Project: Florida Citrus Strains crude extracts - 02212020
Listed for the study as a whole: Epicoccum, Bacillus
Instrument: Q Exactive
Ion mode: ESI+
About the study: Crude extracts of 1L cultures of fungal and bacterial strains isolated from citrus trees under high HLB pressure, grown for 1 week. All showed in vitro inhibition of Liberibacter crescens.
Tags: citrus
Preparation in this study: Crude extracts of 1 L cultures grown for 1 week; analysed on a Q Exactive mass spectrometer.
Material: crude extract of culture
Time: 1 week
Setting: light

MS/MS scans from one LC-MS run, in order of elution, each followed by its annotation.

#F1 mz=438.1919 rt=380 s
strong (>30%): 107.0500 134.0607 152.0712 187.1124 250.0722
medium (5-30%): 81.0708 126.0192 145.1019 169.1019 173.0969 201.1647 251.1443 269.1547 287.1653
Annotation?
Tentative composition C25H28NO6+.
Peaks:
  287.1653 C18H23O3+ (loss of C7H5NO3)
  269.1547 C18H21O2+ (loss of C7H7NO4)
  251.1443 C18H19O+ (loss of C7H9NO5)
  250.0722 C12H12NO5+ (loss of C13H16O)
  201.1647 C15H21+
  187.1124 C13H15O+
  173.0969 C12H13O+
  169.1019 C13H13+
  152.0712 C8H10NO2+
  145.1019 C11H13+
  134.0607 C8H8NO+
  126.0192 C5H4NO3+
  107.0500 C7H7O+
  81.0708 C6H9+

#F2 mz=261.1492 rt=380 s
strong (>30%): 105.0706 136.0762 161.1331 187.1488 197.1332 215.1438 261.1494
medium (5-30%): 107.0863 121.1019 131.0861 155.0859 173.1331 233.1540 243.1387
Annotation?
Likely formula C16H20O3 ([M+H]+, ion C16H21O3+).
Peaks:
  261.1494 precursor
  243.1387 C16H19O2+ (loss of H2O)
  233.1540 C15H21O2+ (loss of CO)
  215.1438 C15H19O+ (loss of CH2O2)
  197.1332 C15H17+ (loss of CH2O2 + H2O)
  187.1488 C14H19+ (loss of C2H2O3)
  173.1331 C13H17+ (loss of C3H4O3)
  161.1331 C12H17+ (loss of C4H4O3)
  155.0859 C12H11+ (loss of C4H10O3)
  131.0861 C10H11+ (loss of C6H10O3)
  121.1019 C9H13+ (loss of C7H8O3)
  107.0863 C8H11+ (loss of C8H10O3)
  105.0706 C8H9+ (loss of C8H12O3)

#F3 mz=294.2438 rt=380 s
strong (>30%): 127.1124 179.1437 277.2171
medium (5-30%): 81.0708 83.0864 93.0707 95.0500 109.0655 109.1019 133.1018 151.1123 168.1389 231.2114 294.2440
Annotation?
The ion is C18H32NO2+.
Peaks:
  294.2440 precursor
  277.2171 C18H29O2+ (loss of NH3)
  231.2114 C17H27+ (loss of CH5NO2)
  179.1437 C12H19O+ (loss of C6H13NO)
  168.1389 C10H18NO+ (loss of C8H14O)
  151.1123 C10H15O+ (loss of C8H17NO)
  133.1018 C10H13+ (loss of C8H19NO2)
  127.1124 C8H15O+ (loss of C10H17NO)
  109.1019 C8H13+ (loss of C10H19NO2)
  109.0655 C7H9O+ (loss of C11H23NO)
  95.0500 C6H7O+ (loss of C12H25NO)
  93.0707 C7H9+
  83.0864 C6H11+
  81.0708 C6H9+

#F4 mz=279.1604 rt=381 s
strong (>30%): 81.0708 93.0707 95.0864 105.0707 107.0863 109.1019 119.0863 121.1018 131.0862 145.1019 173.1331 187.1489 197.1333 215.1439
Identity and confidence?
The ion is C16H23O4+.
Peaks:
  215.1439 C15H19O+ (loss of CH2O2 + H2O)
  197.1333 C15H17+ (loss of CH6O4)
  187.1489 C14H19+ (loss of C2H4O4)
  173.1331 C13H17+ (loss of C3H6O4)
  145.1019 C11H13+ (loss of C5H10O4)
  131.0862 C10H11+ (loss of C6H12O4)
  121.1018 C9H13+ (loss of C7H10O4)
  119.0863 C9H11+ (loss of C7H12O4)
  109.1019 C8H13+ (loss of C8H10O4)
  107.0863 C8H11+ (loss of C8H12O4)
  105.0707 C8H9+ (loss of C8H14O4)
  95.0864 C7H11+ (loss of C9H12O4)
  93.0707 C7H9+ (loss of C9H14O4)
  81.0708 C6H9+ (loss of C10H14O4)

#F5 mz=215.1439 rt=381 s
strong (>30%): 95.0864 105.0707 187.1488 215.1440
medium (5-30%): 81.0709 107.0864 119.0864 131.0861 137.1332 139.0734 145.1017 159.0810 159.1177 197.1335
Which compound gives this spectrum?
The ion is C15H19O+. Possibly an in-source product of F2.
Peaks:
  215.1440 precursor
  197.1335 C15H17+ (loss of H2O)
  187.1488 C14H19+ (loss of CO)
  159.1177 C12H15+ (loss of C3H4O)
  159.0810 C11H11O+ (loss of C4H8)
  145.1017 C11H13+ (loss of C4H6O)
  131.0861 C10H11+ (loss of C5H8O)
  119.0864 C9H11+ (loss of C6H8O)
  107.0864 C8H11+ (loss of C7H8O)
  105.0707 C8H9+ (loss of C7H10O)
  95.0864 C7H11+ (loss of C8H8O)
  81.0709 C6H9+ (loss of C9H10O)

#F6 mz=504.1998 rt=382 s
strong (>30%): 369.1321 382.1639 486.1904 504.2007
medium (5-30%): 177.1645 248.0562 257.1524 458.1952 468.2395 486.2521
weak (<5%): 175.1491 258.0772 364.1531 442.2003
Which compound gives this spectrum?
Likely formula C27H31NO7 ([M+Na]+, ion C27H31NNaO7+).
Peaks:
  504.2007 precursor
  486.1904 C27H29NNaO6+ (loss of H2O)
  458.1952 C26H29NNaO5+ (loss of CH2O2)
  442.2003 C26H29NNaO4+ (loss of CH2O3)
  382.1639 C20H25NNaO5+ (loss of C7H6O2)
  369.1321 C19H22NaO6+ (loss of C8H9NO)
  364.1531 C20H23NNaO4+ (loss of C7H8O3)
  258.0772 C14H12NO4+
  257.1524 C15H22NaO2+
  248.0562 C12H10NO5+
  177.1645 C13H21+
  175.1491 C13H19+

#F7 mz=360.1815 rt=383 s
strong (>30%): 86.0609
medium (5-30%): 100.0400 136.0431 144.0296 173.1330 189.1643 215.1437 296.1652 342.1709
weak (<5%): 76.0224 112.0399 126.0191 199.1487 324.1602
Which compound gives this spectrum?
The ion is C20H26NO5+.
Peaks:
  342.1709 C20H24NO4+ (loss of H2O)
  324.1602 C20H22NO3+ (loss of 2 H2O)
  296.1652 C19H22NO2+ (loss of CH2O2 + H2O)
  215.1437 C15H19O+ (loss of C5H7NO4)
  199.1487 C15H19+ (loss of C5H7NO5)
  189.1643 C14H21+ (loss of C6H5NO5)
  173.1330 C13H17+ (loss of C7H9NO5)
  144.0296 C5H6NO4+
  126.0191 C5H4NO3+
  112.0399 C5H6NO2+
  100.0400 C4H6NO2+
  86.0609 C4H8NO+

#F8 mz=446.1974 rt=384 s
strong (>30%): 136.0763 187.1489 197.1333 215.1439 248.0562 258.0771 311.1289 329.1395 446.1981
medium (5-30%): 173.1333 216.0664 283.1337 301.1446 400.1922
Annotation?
The ion is C27H28NO5+.
Peaks:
  446.1981 precursor
  400.1922 C26H26NO3+ (loss of CH2O2)
  329.1395 C19H21O5+ (loss of C8H7N)
  311.1289 C19H19O4+ (loss of C8H9NO)
  301.1446 C18H21O4+ (loss of C9H7NO)
  283.1337 C18H19O3+ (loss of C9H9NO2)
  258.0771 C14H12NO4+ (loss of C13H16O)
  248.0562 C12H10NO5+ (loss of C15H18)
  216.0664 C12H10NO3+
  215.1439 C15H19O+
  197.1333 C15H17+
  187.1489 C14H19+
  173.1333 C13H17+
  136.0763 C8H10NO+

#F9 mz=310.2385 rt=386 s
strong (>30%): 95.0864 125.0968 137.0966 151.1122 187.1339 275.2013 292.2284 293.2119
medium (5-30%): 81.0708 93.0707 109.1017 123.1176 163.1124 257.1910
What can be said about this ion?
The ion is C18H32NO3+.
Peaks:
  293.2119 C18H29O3+ (loss of NH3)
  292.2284 C18H30NO2+ (loss of H2O)
  275.2013 C18H27O2+ (loss of H2O + NH3)
  257.1910 C18H25O+ (loss of 2 H2O + NH3)
  187.1339 C10H19O3+ (loss of C8H13N)
  163.1124 C11H15O+ (loss of C7H17NO2)
  151.1122 C10H15O+ (loss of C8H17NO2)
  137.0966 C9H13O+ (loss of C9H19NO2)
  125.0968 C8H13O+ (loss of C10H19NO2)
  123.1176 C9H15+ (loss of C9H17NO3)
  109.1017 C8H13+
  95.0864 C7H11+
  93.0707 C7H9+
  81.0708 C6H9+

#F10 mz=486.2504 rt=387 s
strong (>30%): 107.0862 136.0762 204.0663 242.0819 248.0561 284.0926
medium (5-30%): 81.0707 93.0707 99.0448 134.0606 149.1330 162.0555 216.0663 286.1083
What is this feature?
Likely formula C27H35NO7 ([M+H]+, ion C27H36NO7+).
Peaks:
  286.1083 C16H16NO4+
  284.0926 C16H14NO4+
  248.0561 C12H10NO5+
  242.0819 C14H12NO3+
  216.0663 C12H10NO3+
  204.0663 C11H10NO3+
  162.0555 C9H8NO2+
  149.1330 C11H17+
  136.0762 C8H10NO+
  134.0606 C8H8NO+
  107.0862 C8H11+
  99.0448 C5H7O2+
  93.0707 C7H9+
  81.0707 C6H9+

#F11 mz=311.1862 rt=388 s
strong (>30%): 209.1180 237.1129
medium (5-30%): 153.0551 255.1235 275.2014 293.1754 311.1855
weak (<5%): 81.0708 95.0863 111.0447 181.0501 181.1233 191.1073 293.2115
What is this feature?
Tentative composition C17H27O5+.
Peaks:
  311.1855 precursor
  293.1754 C17H25O4+ (loss of H2O)
  255.1235 C13H19O5+ (loss of C4H8)
  237.1129 C13H17O4+ (loss of C4H10O)
  209.1180 C12H17O3+ (loss of C5H10O2)
  191.1073 C12H15O2+ (loss of C5H12O3)
  181.0501 C9H9O4+ (loss of C8H18O)
  153.0551 C8H9O3+ (loss of C9H18O2)
  111.0447 C6H7O2+

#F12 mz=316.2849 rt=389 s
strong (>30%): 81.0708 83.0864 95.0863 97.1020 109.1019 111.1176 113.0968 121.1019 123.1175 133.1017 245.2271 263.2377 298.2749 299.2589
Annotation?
The ion is C18H38NO3+. Class: Fatty Acyls.
Peaks:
  299.2589 C18H35O3+ (loss of NH3)
  298.2749 C18H36NO2+ (loss of H2O)
  263.2377 C18H31O+ (loss of 2 H2O + NH3)
  245.2271 C18H29+ (loss of H9NO3)
  133.1017 C10H13+ (loss of C8H25NO3)
  123.1175 C9H15+ (loss of C9H23NO3)
  121.1019 C9H13+ (loss of C9H25NO3)
  113.0968 C7H13O+
  111.1176 C8H15+
  109.1019 C8H13+
  97.1020 C7H13+
  95.0863 C7H11+
  83.0864 C6H11+
  81.0708 C6H9+

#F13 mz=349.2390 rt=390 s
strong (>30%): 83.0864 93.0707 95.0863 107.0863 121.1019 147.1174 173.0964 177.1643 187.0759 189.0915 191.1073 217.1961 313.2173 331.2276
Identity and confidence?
The ion is C21H33O4+.
Peaks:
  331.2276 C21H31O3+ (loss of H2O)
  313.2173 C21H29O2+ (loss of 2 H2O)
  217.1961 C16H25+ (loss of C5H8O4)
  191.1073 C12H15O2+ (loss of C9H18O2)
  189.0915 C12H13O2+ (loss of C9H20O2)
  187.0759 C12H11O2+ (loss of C9H22O2)
  177.1643 C13H21+ (loss of C8H12O4)
  173.0964 C12H13O+ (loss of C9H20O3)
  147.1174 C11H15+
  121.1019 C9H13+
  107.0863 C8H11+
  95.0863 C7H11+
  93.0707 C7H9+
  83.0864 C6H11+

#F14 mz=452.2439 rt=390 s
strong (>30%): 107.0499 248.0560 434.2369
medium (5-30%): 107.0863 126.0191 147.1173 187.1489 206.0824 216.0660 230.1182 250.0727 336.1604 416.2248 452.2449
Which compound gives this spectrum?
The ion is C27H34NO5+.
Peaks:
  452.2449 precursor
  416.2248 C27H30NO3+ (loss of 2 H2O)
  336.1604 C21H22NO3+ (loss of C6H12O2)
  250.0727 C12H12NO5+
  248.0560 C12H10NO5+
  230.1182 C14H16NO2+
  216.0660 C12H10NO3+
  206.0824 C11H12NO3+
  187.1489 C14H19+
  147.1173 C11H15+
  126.0191 C5H4NO3+
  107.0863 C8H11+
  107.0499 C7H7O+

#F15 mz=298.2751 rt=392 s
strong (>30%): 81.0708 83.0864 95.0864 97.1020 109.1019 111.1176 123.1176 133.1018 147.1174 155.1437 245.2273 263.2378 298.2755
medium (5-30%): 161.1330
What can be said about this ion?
The ion is C18H36NO2+. Class: Fatty Acyls.
Peaks:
  298.2755 precursor
  263.2378 C18H31O+ (loss of H2O + NH3)
  245.2273 C18H29+ (loss of 2 H2O + NH3)
  161.1330 C12H17+ (loss of C6H19NO2)
  155.1437 C10H19O+ (loss of C8H17NO)
  147.1174 C11H15+ (loss of C7H21NO2)
  133.1018 C10H13+ (loss of C8H23NO2)
  123.1176 C9H15+ (loss of C9H21NO2)
  111.1176 C8H15+ (loss of C10H21NO2)
  109.1019 C8H13+ (loss of C10H23NO2)
  97.1020 C7H13+
  95.0864 C7H11+
  83.0864 C6H11+
  81.0708 C6H9+

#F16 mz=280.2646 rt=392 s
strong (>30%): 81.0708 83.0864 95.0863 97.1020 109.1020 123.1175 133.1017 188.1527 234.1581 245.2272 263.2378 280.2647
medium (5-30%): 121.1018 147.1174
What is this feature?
The ion is C18H34NO+.
Peaks:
  280.2647 precursor
  263.2378 C18H31O+ (loss of NH3)
  245.2272 C18H29+ (loss of H2O + NH3)
  147.1174 C11H15+ (loss of C7H19NO)
  133.1017 C10H13+ (loss of C8H21NO)
  123.1175 C9H15+ (loss of C9H19NO)
  121.1018 C9H13+ (loss of C9H21NO)
  109.1020 C8H13+ (loss of C10H21NO)
  97.1020 C7H13+ (loss of C11H21NO)
  95.0863 C7H11+ (loss of C11H23NO)
  83.0864 C6H11+ (loss of C12H23NO)
  81.0708 C6H9+ (loss of C12H25NO)

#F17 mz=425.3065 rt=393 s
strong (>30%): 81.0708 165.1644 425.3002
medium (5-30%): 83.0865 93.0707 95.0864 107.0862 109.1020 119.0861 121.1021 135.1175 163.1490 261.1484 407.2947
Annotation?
The ion is C28H41O3+.
Peaks:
  165.1644 C12H21+
  163.1490 C12H19+
  135.1175 C10H15+
  121.1021 C9H13+
  119.0861 C9H11+
  109.1020 C8H13+
  107.0862 C8H11+
  95.0864 C7H11+
  93.0707 C7H9+
  83.0865 C6H11+
  81.0708 C6H9+

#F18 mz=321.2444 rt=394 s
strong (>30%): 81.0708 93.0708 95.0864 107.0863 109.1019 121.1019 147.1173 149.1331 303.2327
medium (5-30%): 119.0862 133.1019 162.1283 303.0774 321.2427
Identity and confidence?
Likely formula C20H32O3 ([M+H]+, ion C20H33O3+). Class: Prenol lipids.
Peaks:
  321.2427 precursor
  303.2327 C20H31O2+ (loss of H2O)
  149.1331 C11H17+ (loss of C9H16O3)
  147.1173 C11H15+ (loss of C9H18O3)
  133.1019 C10H13+ (loss of C10H20O3)
  121.1019 C9H13+
  119.0862 C9H11+
  109.1019 C8H13+
  107.0863 C8H11+
  95.0864 C7H11+
  93.0708 C7H9+
  81.0708 C6H9+

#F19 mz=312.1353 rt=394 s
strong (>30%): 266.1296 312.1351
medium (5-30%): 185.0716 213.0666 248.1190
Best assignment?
Likely formula C17H17N3O3 ([M+H]+, ion C17H18N3O3+).
Peaks:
  312.1351 precursor
  266.1296 C16H16N3O+ (loss of CH2O2)
  248.1190 C16H14N3+ (loss of CH2O2 + H2O)
  213.0666 C12H9N2O2+ (loss of C5H9NO)
  185.0716 C11H9N2O+ (loss of C6H9NO2)
Structure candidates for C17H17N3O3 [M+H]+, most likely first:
  CC(C)C(NC(=O)c1cc2c(cn1)[nH]c1ccccc12)C(=O)O, p=0.31
  CC(C)C(NC(=O)c1nccc2c1[nH]c1ccccc12)C(=O)O (in silico), p=0.09
  not listed, p=0.60

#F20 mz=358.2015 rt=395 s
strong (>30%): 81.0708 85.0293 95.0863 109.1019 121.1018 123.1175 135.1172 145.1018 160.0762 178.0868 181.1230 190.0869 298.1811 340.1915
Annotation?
Tentative composition C21H28NO4+.
Peaks:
  340.1915 C21H26NO3+ (loss of H2O)
  298.1811 C19H24NO2+ (loss of C2H4O2)
  190.0869 C11H12NO2+ (loss of C10H16O2)
  181.1230 C11H17O2+ (loss of C10H11NO2)
  178.0868 C10H12NO2+ (loss of C11H16O2)
  160.0762 C10H10NO+ (loss of C11H18O3)
  145.1018 C11H13+
  135.1172 C10H15+
  123.1175 C9H15+
  121.1018 C9H13+
  109.1019 C8H13+
  95.0863 C7H11+
  85.0293 C4H5O2+
  81.0708 C6H9+

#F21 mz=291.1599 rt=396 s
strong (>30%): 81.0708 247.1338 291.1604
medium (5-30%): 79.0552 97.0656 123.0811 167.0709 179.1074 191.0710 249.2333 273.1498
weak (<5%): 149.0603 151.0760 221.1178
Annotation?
The ion is C17H23O4+.
Peaks:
  291.1604 precursor
  273.1498 C17H21O3+ (loss of H2O)
  247.1338 C15H19O3+ (loss of C2H4O)
  221.1178 C13H17O3+ (loss of C4H6O)
  191.0710 C11H11O3+ (loss of C6H12O)
  179.1074 C11H15O2+ (loss of C6H8O2)
  167.0709 C9H11O3+ (loss of C8H12O)
  149.0603 C9H9O2+ (loss of C8H14O2)
  123.0811 C8H11O+ (loss of C9H12O3)
  97.0656 C6H9O+ (loss of C11H14O3)
  81.0708 C6H9+
  79.0552 C6H7+

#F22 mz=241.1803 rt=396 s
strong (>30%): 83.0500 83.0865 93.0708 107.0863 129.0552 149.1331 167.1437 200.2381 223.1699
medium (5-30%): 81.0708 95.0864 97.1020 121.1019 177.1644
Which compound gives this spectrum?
The ion is C14H25O3+.
Peaks:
  223.1699 C14H23O2+ (loss of H2O)
  177.1644 C13H21+ (loss of CH2O2 + H2O)
  167.1437 C11H19O+ (loss of C3H6O2)
  149.1331 C11H17+ (loss of C3H8O3)
  129.0552 C6H9O3+ (loss of C8H16)
  121.1019 C9H13+ (loss of C5H12O3)
  107.0863 C8H11+ (loss of C6H14O3)
  97.1020 C7H13+ (loss of C7H12O3)
  95.0864 C7H11+ (loss of C7H14O3)
  93.0708 C7H9+ (loss of C7H16O3)
  83.0865 C6H11+ (loss of C8H14O3)
  83.0500 C5H7O+ (loss of C9H18O2)
  81.0708 C6H9+ (loss of C8H16O3)

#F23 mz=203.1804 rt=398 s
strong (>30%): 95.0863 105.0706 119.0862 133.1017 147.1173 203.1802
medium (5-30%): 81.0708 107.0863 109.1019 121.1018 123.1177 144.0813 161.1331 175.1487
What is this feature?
The ion is C15H23+. May be an in-source fragment.
Peaks:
  203.1802 precursor
  175.1487 C13H19+ (loss of C2H4)
  161.1331 C12H17+ (loss of C3H6)
  147.1173 C11H15+ (loss of C4H8)
  133.1017 C10H13+ (loss of C5H10)
  123.1177 C9H15+ (loss of C6H8)
  121.1018 C9H13+ (loss of C6H10)
  119.0862 C9H11+ (loss of C6H12)
  109.1019 C8H13+ (loss of C7H10)
  107.0863 C8H11+ (loss of C7H12)
  105.0706 C8H9+ (loss of C7H14)
  95.0863 C7H11+ (loss of C8H12)
  81.0708 C6H9+ (loss of C9H14)

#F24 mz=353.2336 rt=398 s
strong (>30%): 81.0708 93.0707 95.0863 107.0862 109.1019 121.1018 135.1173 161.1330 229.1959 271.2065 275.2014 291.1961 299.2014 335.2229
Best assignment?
The ion is C20H33O5+.
Peaks:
  335.2229 C20H31O4+ (loss of H2O)
  299.2014 C20H27O2+ (loss of 3 H2O)
  291.1961 C18H27O3+ (loss of C2H6O2)
  275.2014 C18H27O2+ (loss of C2H6O3)
  271.2065 C19H27O+ (loss of CH6O4)
  229.1959 C17H25+ (loss of C3H8O5)
  161.1330 C12H17+ (loss of C8H16O5)
  135.1173 C10H15+
  121.1018 C9H13+
  109.1019 C8H13+
  107.0862 C8H11+
  95.0863 C7H11+
  93.0707 C7H9+
  81.0708 C6H9+

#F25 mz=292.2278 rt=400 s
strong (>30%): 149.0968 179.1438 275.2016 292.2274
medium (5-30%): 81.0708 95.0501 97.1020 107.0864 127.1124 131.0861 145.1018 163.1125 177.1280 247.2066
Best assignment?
The ion is C18H30NO2+.
Peaks:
  292.2274 precursor
  275.2016 C18H27O2+ (loss of NH3)
  247.2066 C17H27O+ (loss of CH3NO)
  179.1438 C12H19O+ (loss of C6H11NO)
  177.1280 C12H17O+ (loss of C6H13NO)
  163.1125 C11H15O+ (loss of C7H15NO)
  149.0968 C10H13O+ (loss of C8H17NO)
  145.1018 C11H13+ (loss of C7H17NO2)
  131.0861 C10H11+ (loss of C8H19NO2)
  127.1124 C8H15O+ (loss of C10H15NO)
  107.0864 C8H11+ (loss of C10H19NO2)
  97.1020 C7H13+ (loss of C11H17NO2)
  95.0501 C6H7O+ (loss of C12H23NO)
  81.0708 C6H9+

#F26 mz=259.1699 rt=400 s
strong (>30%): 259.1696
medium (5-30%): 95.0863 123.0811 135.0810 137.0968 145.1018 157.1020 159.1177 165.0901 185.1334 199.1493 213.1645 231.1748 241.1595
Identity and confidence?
The ion is C17H23O2+.
Peaks:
  259.1696 precursor
  241.1595 C17H21O+ (loss of H2O)
  231.1748 C16H23O+ (loss of CO)
  213.1645 C16H21+ (loss of CH2O2)
  199.1493 C15H19+ (loss of C2H4O2)
  185.1334 C14H17+ (loss of C3H6O2)
  159.1177 C12H15+ (loss of C5H8O2)
  157.1020 C12H13+ (loss of C5H10O2)
  145.1018 C11H13+ (loss of C6H10O2)
  137.0968 C9H13O+ (loss of C8H10O)
  135.0810 C9H11O+ (loss of C8H12O)
  123.0811 C8H11O+ (loss of C9H12O)
  95.0863 C7H11+ (loss of C10H12O2)

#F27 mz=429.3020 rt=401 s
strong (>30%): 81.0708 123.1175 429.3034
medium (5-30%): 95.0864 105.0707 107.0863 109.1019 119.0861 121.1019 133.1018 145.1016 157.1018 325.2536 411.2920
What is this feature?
The ion is C27H41O4+.
Peaks:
  429.3034 precursor
  411.2920 C27H39O3+ (loss of H2O)
  325.2536 C23H33O+ (loss of C4H8O3)
  157.1018 C12H13+
  145.1016 C11H13+
  133.1018 C10H13+
  123.1175 C9H15+
  121.1019 C9H13+
  119.0861 C9H11+
  109.1019 C8H13+
  107.0863 C8H11+
  105.0707 C8H9+
  95.0864 C7H11+
  81.0708 C6H9+

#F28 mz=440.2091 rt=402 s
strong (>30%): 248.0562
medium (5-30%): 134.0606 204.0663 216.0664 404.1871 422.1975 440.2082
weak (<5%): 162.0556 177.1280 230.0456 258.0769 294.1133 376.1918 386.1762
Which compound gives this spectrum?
The ion is C25H30NO6+.
Peaks:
  440.2082 precursor
  422.1975 C25H28NO5+ (loss of H2O)
  404.1871 C25H26NO4+ (loss of 2 H2O)
  386.1762 C25H24NO3+ (loss of 3 H2O)
  258.0769 C14H12NO4+ (loss of C11H18O2)
  248.0562 C12H10NO5+ (loss of C13H20O)
  230.0456 C12H8NO4+
  216.0664 C12H10NO3+
  204.0663 C11H10NO3+
  162.0556 C9H8NO2+
  134.0606 C8H8NO+

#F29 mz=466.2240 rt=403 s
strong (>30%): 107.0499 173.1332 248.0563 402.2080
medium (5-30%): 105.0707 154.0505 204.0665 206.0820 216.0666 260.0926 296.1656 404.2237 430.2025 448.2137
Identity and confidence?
The ion is C27H32NO6+.
Peaks:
  448.2137 C27H30NO5+ (loss of H2O)
  430.2025 C27H28NO4+ (loss of 2 H2O)
  404.2237 C26H30NO3+ (loss of CH2O3)
  402.2080 C26H28NO3+ (loss of CH2O2 + H2O)
  296.1656 C19H22NO2+ (loss of C8H10O4)
  260.0926 C14H14NO4+
  248.0563 C12H10NO5+
  216.0666 C12H10NO3+
  206.0820 C11H12NO3+
  204.0665 C11H10NO3+
  173.1332 C13H17+
  154.0505 C7H8NO3+
  107.0499 C7H7O+
  105.0707 C8H9+

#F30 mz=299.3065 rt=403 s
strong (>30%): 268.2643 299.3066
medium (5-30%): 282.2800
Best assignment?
Likely formula C18H38N2O ([M+H]+, ion C18H39N2O+).
Peaks:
  299.3066 precursor
  282.2800 C18H36NO+ (loss of NH3)
  268.2643 C17H34NO+ (loss of CH5N)
Structure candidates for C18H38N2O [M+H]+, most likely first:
  N-[3-(methylamino)propyl]tetradecanamide, CCCCCCCCCCCCCC(=O)NCCCNC, p=0.58
  not listed, p=0.42

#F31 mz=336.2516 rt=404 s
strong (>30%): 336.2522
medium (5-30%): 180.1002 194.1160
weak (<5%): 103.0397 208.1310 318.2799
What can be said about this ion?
The ion is C18H35NNaO3+. Another ion of the same compound would help confirm this.
Peaks:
  336.2522 precursor
  208.1310 C10H19NNaO2+ (loss of C8H16O)
  194.1160 C9H17NNaO2+ (loss of C9H18O)
  180.1002 C8H15NNaO2+ (loss of C10H20O)
  103.0397 C4H7O3+

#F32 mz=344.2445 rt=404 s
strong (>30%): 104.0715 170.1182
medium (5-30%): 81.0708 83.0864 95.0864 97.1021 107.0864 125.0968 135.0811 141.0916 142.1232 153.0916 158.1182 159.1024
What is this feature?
The ion is C18H34NO5+.
Peaks:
  170.1182 C9H16NO2+ (loss of C9H18O3)
  159.1024 C8H15O3+ (loss of C10H19NO2)
  158.1182 C8H16NO2+ (loss of C10H18O3)
  153.0916 C9H13O2+ (loss of C9H21NO3)
  142.1232 C8H16NO+
  141.0916 C8H13O2+
  135.0811 C9H11O+
  125.0968 C8H13O+
  107.0864 C8H11+
  104.0715 C4H10NO2+
  97.1021 C7H13+
  95.0864 C7H11+
  83.0864 C6H11+
  81.0708 C6H9+

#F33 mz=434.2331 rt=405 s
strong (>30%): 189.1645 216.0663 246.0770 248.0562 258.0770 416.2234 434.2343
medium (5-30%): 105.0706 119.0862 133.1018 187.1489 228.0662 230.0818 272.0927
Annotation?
Likely formula C27H31NO4 ([M+H]+, ion C27H32NO4+).
Peaks:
  434.2343 precursor
  416.2234 C27H30NO3+ (loss of H2O)
  272.0927 C15H14NO4+ (loss of C12H18)
  258.0770 C14H12NO4+ (loss of C13H20)
  246.0770 C13H12NO4+ (loss of C14H20)
  230.0818 C13H12NO3+
  228.0662 C13H10NO3+
  216.0663 C12H10NO3+
  189.1645 C14H21+
  187.1489 C14H19+
  133.1018 C10H13+
  119.0862 C9H11+
  105.0706 C8H9+
Structure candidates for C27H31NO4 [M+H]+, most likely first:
  Ilicicolin H, CC=CC1C(C(=O)c2c(O)ncc(-c3ccc(O)cc3)c2O)C=C(C)C2CCC(C)CC21, p=0.36
  CC1CCC2C(C=CC(C)C2(C)C=CC(=O)c2c(O)c(-c3ccc(O)cc3)c[nH]c2=O)C1, p=0.08
  not listed, p=0.56
